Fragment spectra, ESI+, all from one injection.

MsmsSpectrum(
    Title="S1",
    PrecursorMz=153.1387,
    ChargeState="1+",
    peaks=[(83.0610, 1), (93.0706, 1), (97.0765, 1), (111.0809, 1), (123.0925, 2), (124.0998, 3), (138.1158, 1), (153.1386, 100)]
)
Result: Composition C9H17N2+; not identified further. RT 265 s. Energy setting: 30.
Fragment ions: m/z 153.1386 C9H17N2+ (precursor); m/z 123.0925 C7H11N2+ (C2H6 lost); m/z 97.0765 C5H9N2+ (C4H8 lost); m/z 93.0706 C7H9+ (C2H8N2 lost); m/z 83.0610 C4H7N2+ (C5H10 lost)

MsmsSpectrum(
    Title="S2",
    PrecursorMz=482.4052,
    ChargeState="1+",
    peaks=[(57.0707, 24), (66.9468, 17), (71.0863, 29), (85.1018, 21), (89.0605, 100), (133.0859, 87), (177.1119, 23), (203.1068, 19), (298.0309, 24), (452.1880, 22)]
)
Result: Likely formula C25H52O7 ([M+NH4]+, ion C25H56NO7+). Likely class: Organooxygen compounds. RT 265 s. Energy setting: 30.
Fragment ions: m/z 85.1018 C6H13+; m/z 71.0863 C5H11+; m/z 57.0707 C4H9+
Ranked candidates for C25H52O7 [M+NH4]+: CCCCCCCCCCCCCOCCOCCOCCOCCOCCOCCO 0.30; CC(C)CCCCCCCCCCOCCOCCOCCOCCOCCOCCO 0.11; something else 0.59

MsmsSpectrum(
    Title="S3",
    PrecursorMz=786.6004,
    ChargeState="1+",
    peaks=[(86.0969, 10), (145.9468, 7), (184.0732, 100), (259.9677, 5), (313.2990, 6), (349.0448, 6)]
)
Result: Level 3: PC 36:2 | C44H84NO8P | [M+H]+. Only the total of carbons and double bonds is known. RT 265 s. Energy setting: 30.
Fragment ions: m/z 184.0732 C5H15NO4P+; m/z 86.0969 C5H12N+

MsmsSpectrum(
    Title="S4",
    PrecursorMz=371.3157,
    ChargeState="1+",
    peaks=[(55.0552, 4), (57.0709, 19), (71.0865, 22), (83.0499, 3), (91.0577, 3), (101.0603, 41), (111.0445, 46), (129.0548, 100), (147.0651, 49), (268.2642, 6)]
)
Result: Neutral formula C22H42O4 ([M+H]+); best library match Di(2-ethylhexyl) adipate, SMILES CCCCC(CC)COC(=O)CCCCC(=O)OCC(CC)CCCC. Isomers are not excluded. Compound class: Lipids and lipid-like molecules / Fatty Acyls. RT 266 s. Energy setting: 30.
Fragment ions: m/z 147.0651 C6H11O4+; m/z 129.0548 C6H9O3+; m/z 111.0445 C6H7O2+; m/z 101.0603 C5H9O2+; m/z 83.0499 C5H7O+; m/z 71.0865 C5H11+; m/z 57.0709 C4H9+; m/z 55.0552 C4H7+

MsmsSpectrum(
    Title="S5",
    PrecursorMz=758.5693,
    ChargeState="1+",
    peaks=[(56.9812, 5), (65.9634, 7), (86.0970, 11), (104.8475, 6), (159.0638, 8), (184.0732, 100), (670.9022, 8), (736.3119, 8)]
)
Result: Lipid: PC 34:2 (C42H80NO8P, [M+H]+). RT 268 s. Energy setting: 30.
Fragment ions: m/z 184.0732 C5H15NO4P+; m/z 86.0970 C5H12N+

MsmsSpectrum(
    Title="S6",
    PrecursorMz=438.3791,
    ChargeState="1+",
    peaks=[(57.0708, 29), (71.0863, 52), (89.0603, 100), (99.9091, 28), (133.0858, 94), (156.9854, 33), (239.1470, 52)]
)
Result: Likely formula C23H48O6 ([M+NH4]+, ion C23H52NO6+). Likely class: Organooxygen compounds. RT 269 s. Energy setting: 30.
Fragment ions: m/z 71.0863 C5H11+; m/z 57.0708 C4H9+
Ranked candidates for C23H48O6 [M+NH4]+: 2-[2-[2-[2-(2-tridecoxyethoxy)ethoxy]ethoxy]ethoxy]ethanol, CCCCCCCCCCCCCOCCOCCOCCOCCOCCO 0.30; something else 0.70

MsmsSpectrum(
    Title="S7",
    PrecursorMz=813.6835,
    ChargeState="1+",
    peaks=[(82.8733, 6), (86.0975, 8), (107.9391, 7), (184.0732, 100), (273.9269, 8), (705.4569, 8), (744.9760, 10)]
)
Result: SM 42:2;O2, C47H93N2O6P, [M+H]+; sphingomyelin by its class-specific fragments. RT 269 s. Energy setting: 30.
Fragment ions: m/z 86.0975 C5H12N+

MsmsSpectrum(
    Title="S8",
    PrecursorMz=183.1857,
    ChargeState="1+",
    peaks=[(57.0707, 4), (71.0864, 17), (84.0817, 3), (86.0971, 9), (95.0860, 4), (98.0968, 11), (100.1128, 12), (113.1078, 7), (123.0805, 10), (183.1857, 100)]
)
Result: Composition C11H23N2+; not identified further. RT 270 s. Energy setting: 30.
Fragment ions: m/z 183.1857 C11H23N2+ (precursor); m/z 113.1078 C6H13N2+ (C5H10 lost); m/z 100.1128 C6H14N+ (C5H9N lost); m/z 98.0968 C6H12N+ (C5H11N lost); m/z 95.0860 C7H11+ (C4H12N2 lost); m/z 86.0971 C5H12N+ (C6H11N lost); m/z 84.0817 C5H10N+ (C6H13N lost); m/z 71.0864 C5H11+; m/z 57.0707 C4H9+
Ranked candidates for C11H22N2 [M+H]+: N,N'-dipentylmethanediimine, CCCCCN=C=NCCCCC 0.10; something else 0.90

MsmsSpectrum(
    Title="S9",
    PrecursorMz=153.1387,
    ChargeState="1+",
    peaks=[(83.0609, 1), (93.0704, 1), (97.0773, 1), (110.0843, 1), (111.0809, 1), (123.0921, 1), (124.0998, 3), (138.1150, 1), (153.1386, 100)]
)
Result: Composition C9H17N2+; not identified further. RT 274 s. Energy setting: 30.
Fragment ions: m/z 153.1386 C9H17N2+ (precursor); m/z 123.0921 C7H11N2+ (C2H6 lost); m/z 97.0773 C5H9N2+ (C4H8 lost); m/z 93.0704 C7H9+ (C2H8N2 lost); m/z 83.0609 C4H7N2+ (C5H10 lost)

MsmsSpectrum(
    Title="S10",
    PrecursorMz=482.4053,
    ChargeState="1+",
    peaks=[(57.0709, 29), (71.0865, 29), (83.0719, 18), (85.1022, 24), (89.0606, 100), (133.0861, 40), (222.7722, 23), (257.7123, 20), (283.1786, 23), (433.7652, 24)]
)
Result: Likely formula C25H52O7 ([M+NH4]+, ion C25H56NO7+). Likely class: Organooxygen compounds. RT 274 s. Energy setting: 30.
Fragment ions: m/z 85.1022 C6H13+; m/z 71.0865 C5H11+; m/z 57.0709 C4H9+
Ranked candidates for C25H52O7 [M+NH4]+: CCCCCCCCCCCCCOCCOCCOCCOCCOCCOCCO 0.30; something else 0.70

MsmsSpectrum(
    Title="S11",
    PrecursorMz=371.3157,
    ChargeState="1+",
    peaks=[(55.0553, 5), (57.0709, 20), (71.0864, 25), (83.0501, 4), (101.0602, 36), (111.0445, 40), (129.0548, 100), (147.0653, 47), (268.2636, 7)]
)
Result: Neutral formula C22H42O4 ([M+H]+); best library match Di(2-ethylhexyl) adipate, SMILES C(C)C(CCCC)COC(=O)CCCCC(=O)OCC(CC)CCCC. (Lipids and lipid-like molecules / Fatty Acyls). RT 275 s. Energy setting: 30.
Fragment ions: m/z 147.0653 C6H11O4+; m/z 129.0548 C6H9O3+; m/z 111.0445 C6H7O2+; m/z 101.0602 C5H9O2+; m/z 83.0501 C5H7O+; m/z 71.0864 C5H11+; m/z 57.0709 C4H9+; m/z 55.0553 C4H7+

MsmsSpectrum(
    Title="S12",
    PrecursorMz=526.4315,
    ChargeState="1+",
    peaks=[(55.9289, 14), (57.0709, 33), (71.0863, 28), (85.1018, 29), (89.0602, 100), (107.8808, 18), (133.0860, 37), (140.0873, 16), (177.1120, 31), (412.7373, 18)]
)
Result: Likely formula C27H56O8 ([M+NH4]+, ion C27H60NO8+). Likely class: Organooxygen compounds. RT 276 s. Energy setting: 30.
Fragment ions: m/z 85.1018 C6H13+; m/z 71.0863 C5H11+; m/z 57.0709 C4H9+
Ranked candidates for C27H56O8 [M+NH4]+: CCCCCCCCCCCCCOCCOCCOCCOCCOCCOCCOCCO 0.62; CC(C)CCCCCCCCCCOCCOCCOCCOCCOCCOCCOCCO 0.04; something else 0.34

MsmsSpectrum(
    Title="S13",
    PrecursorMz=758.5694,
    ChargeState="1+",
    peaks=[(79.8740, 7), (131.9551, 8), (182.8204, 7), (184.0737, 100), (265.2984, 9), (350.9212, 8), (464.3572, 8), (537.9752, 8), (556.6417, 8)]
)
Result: PC 34:2, C42H80NO8P, [M+H]+; phosphatidylcholine by its class-specific fragments. RT 277 s. Energy setting: 30.
Fragment ions: m/z 184.0737 C5H15NO4P+

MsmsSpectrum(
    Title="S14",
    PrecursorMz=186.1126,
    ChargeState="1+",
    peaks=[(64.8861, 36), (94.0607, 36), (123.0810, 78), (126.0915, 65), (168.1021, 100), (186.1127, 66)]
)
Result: Composition C9H16NO3+; not identified further. RT 278 s. Energy setting: 30.
Fragment ions: m/z 186.1127 C9H16NO3+ (precursor); m/z 168.1021 C9H14NO2+ (H2O lost); m/z 126.0915 C7H12NO+ (C2H4O2 lost); m/z 123.0810 C8H11O+ (CH5NO2 lost)
Ranked candidates for C9H15NO3 [M+H]+: Ecgonine, CN1C2CCC1C(C(=O)O)C(O)C2 0.34; 2-(3-hydroxy-1-azabicyclo[3.2.1]octan-3-yl)acetic acid, O=C(O)CC1(O)CC2CCN(C2)C1 0.04; 2-[(1R,5S)-3-oxa-9-azabicyclo[3.3.1]nonan-7-yl]acetic acid, O=C(O)CC1CC2COCC(C1)N2 0.04; something else 0.58

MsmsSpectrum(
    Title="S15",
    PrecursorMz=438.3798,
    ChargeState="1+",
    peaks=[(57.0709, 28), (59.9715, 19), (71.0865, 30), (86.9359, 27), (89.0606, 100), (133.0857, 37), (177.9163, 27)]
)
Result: Likely formula C23H48O6 ([M+NH4]+, ion C23H52NO6+). Likely class: Organooxygen compounds. RT 278 s. Energy setting: 30.
Fragment ions: m/z 71.0865 C5H11+; m/z 57.0709 C4H9+
Ranked candidates for C23H48O6 [M+NH4]+: 2-[2-[2-[2-(2-tridecoxyethoxy)ethoxy]ethoxy]ethoxy]ethanol, CCCCCCCCCCCCCOCCOCCOCCOCCOCCO 0.28; something else 0.72

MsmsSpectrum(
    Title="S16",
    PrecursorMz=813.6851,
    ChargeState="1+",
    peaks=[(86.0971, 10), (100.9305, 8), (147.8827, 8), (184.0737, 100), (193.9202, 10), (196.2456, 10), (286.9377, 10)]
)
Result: SM 42:2;O2, C47H93N2O6P, [M+H]+; sphingomyelin by its class-specific fragments. RT 278 s. Energy setting: 30.
Fragment ions: m/z 184.0737 C5H15NO4P+; m/z 86.0971 C5H12N+

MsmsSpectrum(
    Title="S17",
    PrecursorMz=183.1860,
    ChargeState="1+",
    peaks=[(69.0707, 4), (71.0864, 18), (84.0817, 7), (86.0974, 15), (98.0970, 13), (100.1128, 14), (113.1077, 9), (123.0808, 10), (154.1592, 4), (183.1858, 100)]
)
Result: Composition C11H23N2+; not identified further. RT 279 s. Energy setting: 30.
Fragment ions: m/z 183.1858 C11H23N2+ (precursor); m/z 154.1592 C10H20N+ (CH3N lost); m/z 113.1077 C6H13N2+ (C5H10 lost); m/z 100.1128 C6H14N+ (C5H9N lost); m/z 98.0970 C6H12N+ (C5H11N lost); m/z 86.0974 C5H12N+ (C6H11N lost); m/z 84.0817 C5H10N+ (C6H13N lost); m/z 71.0864 C5H11+; m/z 69.0707 C5H9+
Ranked candidates for C11H22N2 [M+H]+: N,N'-dipentylmethanediimine, CCCCCN=C=NCCCCC 0.10; something else 0.90

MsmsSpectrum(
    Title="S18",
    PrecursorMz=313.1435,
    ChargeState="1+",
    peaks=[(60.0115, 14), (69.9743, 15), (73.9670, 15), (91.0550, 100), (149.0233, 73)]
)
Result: Benzyl butyl phthalate, CCCCOC(=O)c1ccccc1C(=O)OCc1ccccc1 or a close isomer (C19H20O4, [M+H]+). Likely class: Benzene and substituted derivatives. RT 280 s. Energy setting: 30.
Fragment ions: m/z 149.0233 C8H5O3+; m/z 91.0550 C7H7+
Ranked candidates for C19H20O4 [M+H]+: Benzyl butyl phthalate, CCCCOC(=O)c1ccccc1C(=O)OCc1ccccc1 0.93; something else 0.07

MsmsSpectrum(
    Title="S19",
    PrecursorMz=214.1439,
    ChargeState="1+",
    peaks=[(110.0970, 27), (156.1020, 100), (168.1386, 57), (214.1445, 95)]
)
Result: Likely formula C11H19NO3 ([M+H]+, ion C11H20NO3+). Likely class: Carboxylic acids and derivatives. RT 281 s. Energy setting: 30.
Fragment ions: m/z 214.1445 C11H20NO3+ (precursor); m/z 168.1386 C10H18NO+ (CH2O2 lost); m/z 156.1020 C8H14NO2+ (C3H6O lost); m/z 110.0970 C7H12N+
Ranked candidates for C11H19NO3 [M+H]+: CC(=O)CC(C)NC1(C(=O)O)CCCC1 (in silico) 0.22; something else 0.78

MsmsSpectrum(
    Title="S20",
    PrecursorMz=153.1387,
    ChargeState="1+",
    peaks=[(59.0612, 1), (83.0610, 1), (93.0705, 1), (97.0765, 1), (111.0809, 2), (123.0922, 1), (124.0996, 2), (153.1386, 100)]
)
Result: Composition C9H17N2+; not identified further. RT 283 s. Energy setting: 30.
Fragment ions: m/z 153.1386 C9H17N2+ (precursor); m/z 123.0922 C7H11N2+ (C2H6 lost); m/z 97.0765 C5H9N2+ (C4H8 lost); m/z 93.0705 C7H9+ (C2H8N2 lost); m/z 83.0610 C4H7N2+ (C5H10 lost); m/z 59.0612 C2H7N2+ (C7H10 lost)

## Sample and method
Species: Homo sapiens
Acquired on: Thermo Q Exactive Orbitrap
This injection: extract: methanol; method: reversed-phase C18, positive mode; clinical group: healthy control; material: whole blood; chromatography: Reversed phase; Phenomenex Kinetex C18 (30 x 2.1mm,1.7um); sample source: Whole blood
Title: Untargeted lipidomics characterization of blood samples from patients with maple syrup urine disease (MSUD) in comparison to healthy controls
